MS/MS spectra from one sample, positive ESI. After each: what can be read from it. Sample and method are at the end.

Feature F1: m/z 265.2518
[41.0391 0.208 [C3H5+]; 43.0560 0.260; 55.0532 0.291 [C4H7+]; 57.0700 1.000 [C4H9+]; 67.0545 0.799 [C5H7+]; 69.0692 0.954 [C5H9+]; 71.0865 0.294; 81.0692 0.286 [C6H9+]; 83.0829 0.072; 93.0688 0.160 [C7H9+]; 95.0840 0.431; 97.1001 0.266 [C7H13+]; 104.1066 0.130; 107.0858 0.260 [C8H11+]; 109.1010 0.544 [C8H13+]; 110.9553 0.103; 113.8721 0.082; 135.1143 0.552; 149.1329 0.133 [C11H17+]; 151.1457 0.076; 160.9296 0.127; 161.9551 0.212; 163.1477 0.132 [C12H19+]; 177.1595 0.082; 187.1454 0.069; 223.0374 0.150; 240.0602 0.076; 247.2330 0.122]
Assignment: Composition C18H33O+; not identified further.

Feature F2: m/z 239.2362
[41.0381 0.074 [C3H5+]; 43.0542 0.365 [C3H7+]; 45.0337 0.105 [C2H5O+]; 57.0705 1.000 [C4H9+]; 67.0539 0.185 [C5H7+]; 69.0694 0.278 [C5H9+]; 81.0690 0.189 [C6H9+]; 85.0647 0.037; 86.0972 0.082; 95.0833 0.172; 104.1079 0.275; 124.9978 0.113; 128.9812 0.060; 130.0276 0.119; 134.8930 0.093]
Assignment: Composition C16H31O+; not identified further.

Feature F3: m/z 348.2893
[44.0503 0.190 [C2H6N+]; 57.0695 0.140 [C4H9+]; 62.0607 1.000 [C2H8NO+]; 81.0702 0.397 [C6H9+]; 83.0849 0.051 [C6H11+]; 93.0707 0.191 [C7H9+]; 95.0849 0.068 [C7H11+]; 105.0718 0.064; 109.1022 0.050; 121.1021 0.179; 122.0654 0.060; 123.1167 0.063 [C9H15+]; 133.0995 0.098; 136.0609 0.084; 142.0846 0.076; 147.1162 0.094 [C11H15+]; 161.1324 0.052 [C12H17+]; 171.1098 0.076; 178.1708 0.059; 189.1674 0.047; 199.1461 0.120; 203.1781 0.083; 219.0985 0.077; 246.2328 0.087; 247.1667 0.056; 250.1893 0.052; 271.2021 0.060; 321.9541 0.070]
Assignment: NAE 20:4, C22H37NO2, [M+H]+; N-acylethanolamine by its class-specific fragments.

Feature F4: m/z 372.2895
[44.0500 0.149 [C2H6N+]; 46.0657 0.692 [C2H8N+]; 55.0560 0.084; 57.0710 0.056; 62.0605 1.000 [C2H8NO+]; 67.0551 0.166 [C5H7+]; 70.0313 0.076; 73.0469 0.052; 77.0379 0.058 [C6H5+]; 84.9603 0.060; 91.0541 0.062 [C7H7+]; 93.0678 0.084; 105.0700 0.086 [C8H9+]; 106.0865 0.061 [C4H12NO2+]; 107.0861 0.096 [C8H11+]; 109.0670 0.070; 129.0705 0.074 [C10H9+]; 133.1001 0.106 [C10H13+]; 134.1085 0.053; 159.1163 0.063 [C12H15+]; 161.1304 0.073; 173.1322 0.086 [C13H17+]; 185.0985 0.058; 185.1279 0.136; 255.1733 0.057 [C18H23O+]; 301.2558 0.064; 311.2901 0.071; 319.2591 0.067]
Assignment: Lipid: NAE 22:6 (C24H37NO2, [M+H]+).

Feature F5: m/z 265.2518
[43.0542 0.205 [C3H7+]; 55.0537 0.856 [C4H7+]; 67.0547 0.209 [C5H7+]; 69.0703 0.913 [C5H9+]; 81.0691 1.000 [C6H9+]; 85.0651 0.272 [C5H9O+]; 93.0674 0.311; 95.0846 0.363 [C7H11+]; 97.0641 0.345 [C6H9O+]; 97.1021 0.032; 111.0806 0.279 [C7H11O+]; 121.1021 0.693; 123.1183 0.072; 125.0983 0.099; 163.0150 0.276; 180.0085 0.118; 206.0336 0.271]
Assignment: Composition C18H33O+; not identified further.

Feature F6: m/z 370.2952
[42.0341 0.069 [C2H4N+]; 60.0441 0.404 [C2H6NO+]; 73.0461 0.039; 81.0695 0.051 [C6H9+]; 83.0849 0.065 [C6H11+]; 88.0392 0.259 [C3H6NO2+]; 95.0849 0.118 [C7H11+]; 97.1020 0.058 [C7H13+]; 106.0493 1.000 [C3H8NO3+]; 107.0871 0.043; 109.1003 0.034; 111.1184 0.032; 123.1169 0.072 [C9H15+]; 135.1149 0.068; 137.1328 0.048 [C10H17+]; 149.1298 0.097; 162.1321 0.059; 170.1564 0.042; 311.2948 0.043 [C20H39O2+ (CHNO2 lost)]; 352.2905 0.039]
Assignment: Composition C21H40NO4+; not identified further. Class: Carboxylic acids and derivatives.

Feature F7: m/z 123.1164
[41.0391 0.235 [C3H5+ (C6H10 lost)]; 43.0194 0.163; 43.0552 0.262; 65.0381 0.112 [C5H5+ (C4H10 lost)]; 67.0546 0.727 [C5H7+ (C4H8 lost)]; 79.0547 0.338 [C6H7+ (C3H8 lost)]; 81.0698 1.000 [C6H9+ (C3H6 lost)]; 91.0539 0.098; 95.0441 0.037; 106.0626 0.145]
Assignment: Composition C9H15+; not identified further.

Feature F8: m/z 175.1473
[41.0401 0.094; 43.0537 0.041 [C3H7+]; 55.0547 0.525 [C4H7+]; 67.0549 0.056 [C5H7+]; 69.0696 0.341 [C5H9+]; 77.0374 0.095; 79.0544 0.252 [C6H7+ (C7H12 lost)]; 91.0540 0.139 [C7H7+ (C6H12 lost)]; 95.0861 0.106 [C7H11+ (C6H8 lost)]; 103.0531 0.048; 105.0700 0.776 [C8H9+ (C5H10 lost)]; 107.0462 0.054; 107.0850 0.125 [C8H11+ (C5H8 lost)]; 117.0686 0.070; 118.0781 0.075; 119.0850 1.000 [C9H11+ (C4H8 lost)]; 121.1026 0.100; 131.0839 0.094; 133.1007 0.848 [C10H13+ (C3H6 lost)]; 142.0768 0.117; 143.0876 0.078; 144.0943 0.067; 145.0996 0.436; 147.1170 0.566 [C11H15+ (C2H4 lost)]; 159.1159 0.179 [C12H15+ (CH4 lost)]; 160.1236 0.348 [C12H16+•]; 173.1315 0.067; 175.1475 0.369 [C13H19+ (precursor)]]
Assignment: Composition C13H19+; not identified further.
Structure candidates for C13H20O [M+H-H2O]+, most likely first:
  2,5,5-trimethyl-1,3,6,7-tetrahydronaphthalen-2-ol, CC1(O)CC=C2C(=CCCC2(C)C)C1 0.12
  CC1=CC2=CC(O)CC(C)(C)C2CC1 (in silico) 0.03
  something else 0.85

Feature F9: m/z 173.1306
[41.0389 0.288 [C3H5+]; 43.0291 0.076; 43.0551 0.094 [C3H7+]; 55.9342 0.087; 56.9638 0.075; 57.0702 0.059 [C4H9+]; 67.0535 0.130 [C5H7+]; 77.0377 0.132 [C6H5+ (C7H12 lost)]; 79.0545 0.158 [C6H7+ (C7H10 lost)]; 91.0516 0.242; 93.0682 0.215; 98.9833 0.074; 105.0697 0.266 [C8H9+ (C5H8 lost)]; 116.0618 0.086; 117.0681 0.227; 118.0816 0.131; 119.0850 0.279 [C9H11+ (C4H6 lost)]; 128.0624 0.236; 129.0684 0.634; 130.0758 0.099; 131.0849 0.591 [C10H11+ (C3H6 lost)]; 143.0850 1.000 [C11H11+ (C2H6 lost)]; 144.0930 0.285 [C11H12+•]; 145.1013 0.646 [C11H13+ (C2H4 lost)]; 156.0927 0.117; 157.0978 0.120; 158.1073 0.980; 173.1315 0.406 [C13H17+ (precursor)]]
Assignment: Composition C13H17+; not identified further.

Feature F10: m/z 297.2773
[43.0540 0.326 [C3H7+]; 55.0539 0.652 [C4H7+]; 57.0698 0.669 [C4H9+]; 67.0557 0.231; 69.0703 0.824 [C5H9+]; 71.0480 0.196; 71.0864 0.577 [C5H11+]; 81.0696 0.512 [C6H9+]; 83.0858 1.000 [C6H11+]; 91.0525 0.180; 93.0702 0.176 [C7H9+]; 95.0857 0.225 [C7H11+]; 97.0654 0.237 [C6H9O+]; 97.1030 0.389; 107.0865 0.409; 109.1012 0.695 [C8H13+]; 111.0801 0.214 [C7H11O+]; 121.1011 0.920 [C9H13+]; 135.1159 0.615 [C10H15+]; 137.0919 0.138; 137.1292 0.218; 149.0964 0.171; 149.1318 0.272 [C11H17+]; 163.1485 0.175 [C12H19+]; 205.0210 0.173; 207.9286 0.158; 256.0184 0.180; 297.2792 0.131 [C19H37O2+ (precursor)]]
Assignment: Composition C19H37O2+; not identified further.

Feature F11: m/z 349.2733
[43.0181 0.103 [C2H3O+]; 57.0686 0.034; 68.0579 0.043; 71.0866 0.055; 83.0860 0.059 [C6H11+]; 85.1005 0.033; 95.0850 0.080 [C7H11+]; 99.0825 0.063; 107.0502 0.036; 123.0787 0.051; 133.1014 0.061 [C10H13+]; 135.0772 0.053; 135.1183 0.037; 151.1476 0.058 [C11H19+]; 157.0981 0.039; 161.1306 0.042; 163.1147 0.074; 175.1449 0.073; 179.1422 1.000 [C12H19O+]; 237.1832 0.033; 249.2109 0.042; 275.2073 0.032; 279.1878 0.033; 289.2487 0.036; 293.2092 0.067 [C18H29O3+ (C4H8 lost)]; 313.2067 0.037; 331.2652 0.071; 349.2728 0.592 [C22H37O3+ (precursor)]]
Assignment: Composition C22H37O3+; not identified further.
Structure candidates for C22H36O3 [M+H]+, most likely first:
  12,15-Epoxy-13,14-dimethyleicosa-10,12,14-trienoic acid, CCCCCc1oc(C=CCCCCCCCCC(=O)O)c(C)c1C 0.13
  CCCC=Cc1oc(CCCCCCCCCCC(=O)O)c(C)c1C 0.05
  something else 0.82

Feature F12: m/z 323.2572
[41.0389 0.052 [C3H5+]; 43.0183 0.047 [C2H3O+]; 55.0540 0.098 [C4H7+]; 57.0697 0.094 [C4H9+]; 69.0700 0.118 [C5H9+]; 81.0697 0.123 [C6H9+]; 83.0849 0.078 [C6H11+]; 85.0640 0.049 [C5H9O+]; 95.0852 0.099 [C7H11+]; 97.0650 0.049 [C6H9O+]; 97.0996 0.121; 107.0847 0.172 [C8H11+]; 119.0843 0.052; 121.0982 0.065; 123.1160 0.081 [C9H15+]; 125.0950 0.041 [C8H13O+]; 149.1306 0.060; 151.1463 0.064; 167.1435 0.141 [C11H19O+]; 179.1423 0.052 [C12H19O+]; 193.1568 0.046; 249.1855 0.063 [C16H25O2+ (C4H10O lost)]; 253.1788 0.041 [C15H25O3+ (C5H10 lost)]; 287.2297 0.052; 305.2456 0.389 [C20H33O2+ (H2O lost)]; 317.1120 0.045; 321.1518 0.056; 323.2569 1.000 [C20H35O3+ (precursor)]]
Assignment: C20H35O3+; most likely C20H34O3 as [M+H]+. No structure assigned.
Structure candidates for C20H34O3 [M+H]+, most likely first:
  CCCc1oc(CCCCCCCCCCC(=O)O)c(C)c1C 0.19
  CCCCCc1oc(CCCCCCCCC(=O)O)c(C)c1C 0.10
  something else 0.71

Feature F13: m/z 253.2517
[41.0394 0.315 [C3H5+]; 43.0170 0.096 [C2H3O+]; 43.0541 0.537 [C3H7+]; 55.0542 0.829 [C4H7+]; 57.0709 0.958; 67.0543 0.134 [C5H7+]; 69.0698 0.816 [C5H9+]; 70.9823 0.225; 71.0847 1.000 [C5H11+]; 77.0147 0.076; 81.0693 0.774 [C6H9+]; 83.0852 0.494 [C6H11+]; 85.1000 0.237; 95.0862 0.175 [C7H11+]; 97.1030 0.146; 105.0687 0.055; 109.0155 0.056; 109.1009 0.226 [C8H13+]; 111.1209 0.219; 123.1165 0.284 [C9H15+]; 137.1313 0.064; 145.0993 0.376; 217.0927 0.080; 223.0974 0.031]
Assignment: Composition C17H33O+; not identified further.

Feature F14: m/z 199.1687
[41.0392 0.420 [C3H5+]; 43.0545 0.283 [C3H7+]; 45.0333 0.064 [C2H5O+]; 55.0183 0.109 [C3H3O+]; 55.0545 1.000 [C4H7+]; 57.0336 0.071 [C3H5O+]; 57.0705 0.484 [C4H9+]; 67.0540 0.158 [C5H7+]; 68.0576 0.068; 69.0692 0.661 [C5H9+]; 77.0386 0.049 [C6H5+]; 81.0705 0.119 [C6H9+]; 83.0487 0.099 [C5H7O+]; 83.0855 0.492 [C6H11+]; 84.9588 0.069; 85.0639 0.112 [C5H9O+]; 85.1009 0.065 [C6H13+]; 93.0698 0.316 [C7H9+]; 95.0850 0.287 [C7H11+]; 96.9570 0.079; 97.0649 0.153 [C6H9O+]; 97.1003 0.153 [C7H13+]; 107.0848 0.114 [C8H11+ (C4H12O2 lost)]; 109.1011 0.074 [C8H13+ (C4H10O2 lost)]; 112.9893 0.189; 121.0995 0.137; 122.9710 0.098; 170.1092 0.049]
Assignment: Composition C12H23O2+; not identified further.

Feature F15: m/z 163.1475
[41.0391 0.339 [C3H5+]; 43.0540 0.148 [C3H7+]; 55.0182 0.171; 55.0541 0.318 [C4H7+]; 57.9344 0.050; 60.0315 0.052; 61.9282 0.079; 67.0550 0.330 [C5H7+ (C7H12 lost)]; 69.0695 0.477 [C5H9+ (C7H10 lost)]; 77.0382 0.394 [C6H5+ (C6H14 lost)]; 79.0547 0.877 [C6H7+ (C6H12 lost)]; 81.0699 0.621 [C6H9+ (C6H10 lost)]; 91.0541 0.694 [C7H7+ (C5H12 lost)]; 93.0695 1.000 [C7H9+ (C5H10 lost)]; 95.0846 0.150 [C7H11+ (C5H8 lost)]; 105.0697 0.237 [C8H9+ (C4H10 lost)]; 107.0855 0.634 [C8H11+ (C4H8 lost)]; 108.0746 0.085; 109.1015 0.071 [C8H13+ (C4H6 lost)]; 121.0616 0.036; 121.1007 0.501 [C9H13+ (C3H6 lost)]; 122.1076 0.100; 135.1126 0.064; 135.9827 0.111; 161.1290 0.047; 163.1441 0.110]
Assignment: Composition C12H19+; not identified further.

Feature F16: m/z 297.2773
[43.0192 0.146; 43.0541 0.306 [C3H7+]; 55.0192 0.140; 55.0548 0.230 [C4H7+]; 57.0705 0.577 [C4H9+]; 67.0548 0.273 [C5H7+]; 69.0694 1.000 [C5H9+]; 71.0853 0.260 [C5H11+]; 73.0405 0.222; 79.0539 0.328 [C6H7+]; 81.0703 0.909 [C6H9+]; 83.0855 0.622 [C6H11+]; 85.1012 0.266 [C6H13+]; 93.0689 0.344 [C7H9+]; 95.0848 0.898 [C7H11+]; 97.0641 0.209 [C6H9O+]; 97.1006 0.615 [C7H13+]; 107.0841 0.197; 109.1012 0.737 [C8H13+]; 111.1151 0.305; 121.1008 0.445 [C9H13+]; 123.1162 0.169 [C9H15+]; 125.0952 0.199 [C8H13O+]; 135.1162 0.192 [C10H15+]; 149.1319 0.235 [C11H17+]; 153.1254 0.149; 163.1455 0.207; 191.1017 0.163]
Assignment: Composition C19H37O2+; not identified further.

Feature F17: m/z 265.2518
[55.0546 1.000 [C4H7+]; 57.0322 0.118; 57.0708 0.355 [C4H9+]; 67.0546 0.457 [C5H7+]; 69.0703 0.997 [C5H9+]; 71.0487 0.158 [C4H7O+]; 79.0539 0.294 [C6H7+]; 81.0697 0.706 [C6H9+]; 83.0850 0.445 [C6H11+]; 93.0698 0.460 [C7H9+]; 95.0849 0.511 [C7H11+]; 97.0653 0.400 [C6H9O+]; 97.1002 0.424 [C7H13+]; 99.0808 0.100 [C6H11O+]; 107.0144 0.061; 107.0841 0.329; 109.1006 0.395 [C8H13+]; 110.9893 0.099; 111.1124 0.109; 123.1154 0.126; 135.1165 0.622 [C10H15+]; 136.9287 0.091; 149.0046 0.133; 149.1311 0.342; 153.0173 0.117; 161.0022 0.123; 163.1493 0.248; 215.0509 0.086]
Assignment: C18H33O+; most likely C18H34O2 as [M+H-H2O]+. No structure assigned. Class: Fatty Acyls.

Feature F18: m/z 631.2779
[137.1316 0.077 [C10H17+]; 194.0831 0.162 [C13H10N2+•]; 195.0962 0.122; 279.2286 0.147; 281.2469 0.084; 287.1382 0.335 [C16H19N2O3+]; 295.1050 0.437 [C14H17NO6+•]; 297.1229 0.168 [C17H17N2O3+]; 299.1366 0.567 [C14H21NO6+•]; 300.1397 0.132; 301.1509 0.129 [C12H21N4O5+]; 315.1331 0.140 [C17H19N2O4+]; 353.2268 0.088; 377.3233 0.076; 462.2028 0.784 [C26H28N3O5+]; 464.6883 0.083; 476.1781 0.603; 478.1917 0.197; 480.2131 0.324 [C26H30N3O6+]; 492.2113 0.109 [C27H30N3O6+]; 493.2188 0.078; 494.2272 0.838 [C27H32N3O6+]; 495.2305 0.081; 555.2534 0.075; 581.2383 0.942 [C33H33N4O6+ (CH6O2 lost)]; 582.2413 0.107; 599.2490 1.000 [C33H35N4O7+ (CH4O lost)]; 613.2625 0.125 [C34H37N4O7+ (H2O lost)]]
Assignment: C34H39N4O8+; most likely C34H38N4O8 as [M+H]+. No structure assigned. Class: Tetrapyrroles and derivatives.

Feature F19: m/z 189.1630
[41.0389 0.188 [C3H5+]; 43.0552 0.201; 55.0555 0.245; 65.0403 0.152; 67.0550 0.530 [C5H7+]; 69.0687 0.055; 77.0385 0.075 [C6H5+]; 79.0549 0.084 [C6H7+]; 81.0682 0.036; 81.9513 0.150; 91.0545 0.584 [C7H7+ (C7H14 lost)]; 93.0700 0.343 [C7H9+ (C7H12 lost)]; 95.0857 0.551 [C7H11+ (C7H10 lost)]; 105.0699 0.677 [C8H9+ (C6H12 lost)]; 107.0863 0.310 [C8H11+ (C6H10 lost)]; 109.1018 0.088 [C8H13+ (C6H8 lost)]; 117.0716 0.049; 119.0841 0.238; 121.1013 0.067 [C9H13+ (C5H8 lost)]; 131.0840 0.055; 133.1008 1.000 [C10H13+ (C4H8 lost)]; 135.1172 0.049 [C10H15+ (C4H6 lost)]; 145.0658 0.035; 147.1171 0.238 [C11H15+ (C3H6 lost)]; 161.1311 0.088; 189.1630 0.183 [C14H21+ (precursor)]]
Assignment: Composition C14H21+; not identified further.

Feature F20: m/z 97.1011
[41.0392 0.208 [C3H5+ (C4H8 lost)]; 55.0547 1.000 [C4H7+ (C3H6 lost)]; 55.9457 0.154; 56.0485 0.053; 57.0693 0.031; 68.9796 0.077; 79.0540 0.103]
Assignment: Composition C7H13+; not identified further.
Structure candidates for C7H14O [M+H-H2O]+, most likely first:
  3-methylcyclohexan-1-ol, CC1CCCC(O)C1 0.03
  hept-1-en-3-ol, C=CC(O)CCCC 0.03
  1-methylcyclohexanol, CC1(O)CCCCC1 0.03
  heptan-2-one, CCCCCC(C)=O 0.03
  something else 0.88

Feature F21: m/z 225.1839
[43.0543 0.239 [C3H7+]; 55.0540 0.689 [C4H7+]; 56.0585 0.088; 57.0697 0.168 [C4H9+]; 67.0536 0.349 [C5H7+]; 69.0700 1.000 [C5H9+]; 71.0475 0.061; 81.0698 0.810 [C6H9+]; 83.0846 0.223 [C6H11+]; 93.0694 0.272 [C7H9+]; 95.0843 0.220; 96.0885 0.093; 97.0639 0.127 [C6H9O+]; 97.1009 0.284 [C7H13+]; 105.0688 0.079 [C8H9+]; 107.0833 0.326; 109.0629 0.059; 109.1008 0.290 [C8H13+]; 111.0798 0.070 [C7H11O+]; 121.0982 0.059; 123.1166 0.209 [C9H15+]; 133.0985 0.128; 134.0998 0.060; 147.1182 0.119; 151.1089 0.127; 161.1327 0.126 [C12H17+ (C2H8O2 lost)]; 189.1620 0.090; 197.0751 0.080]
Assignment: Composition C14H25O2+; not identified further.

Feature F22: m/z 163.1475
[41.0397 0.488; 43.0549 0.666 [C3H7+]; 55.0542 0.657 [C4H7+]; 61.9276 0.033; 62.0536 0.053; 67.0536 0.133 [C5H7+ (C7H12 lost)]; 69.0707 0.481 [C5H9+ (C7H10 lost)]; 70.0747 0.251; 71.0693 0.246; 72.9929 0.132; 77.0400 0.377; 79.0547 0.759 [C6H7+ (C6H12 lost)]; 81.0691 1.000 [C6H9+ (C6H10 lost)]; 83.0836 0.245; 91.0540 0.300 [C7H7+ (C5H12 lost)]; 93.0705 0.459 [C7H9+ (C5H10 lost)]; 95.0851 0.778 [C7H11+ (C5H8 lost)]; 100.9540 0.122; 105.0306 0.190; 105.0688 0.089 [C8H9+ (C4H10 lost)]; 107.0460 0.138; 107.0841 0.342; 119.0859 0.092 [C9H11+ (C3H8 lost)]; 121.0640 0.098; 121.0975 0.104; 123.0799 0.129; 135.1015 0.121; 163.1442 0.170]
Assignment: Composition C12H19+; not identified further.

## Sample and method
Organism or sample type: Homo sapiens
MS platform: 6545 Q-TOF LC/MS
Study: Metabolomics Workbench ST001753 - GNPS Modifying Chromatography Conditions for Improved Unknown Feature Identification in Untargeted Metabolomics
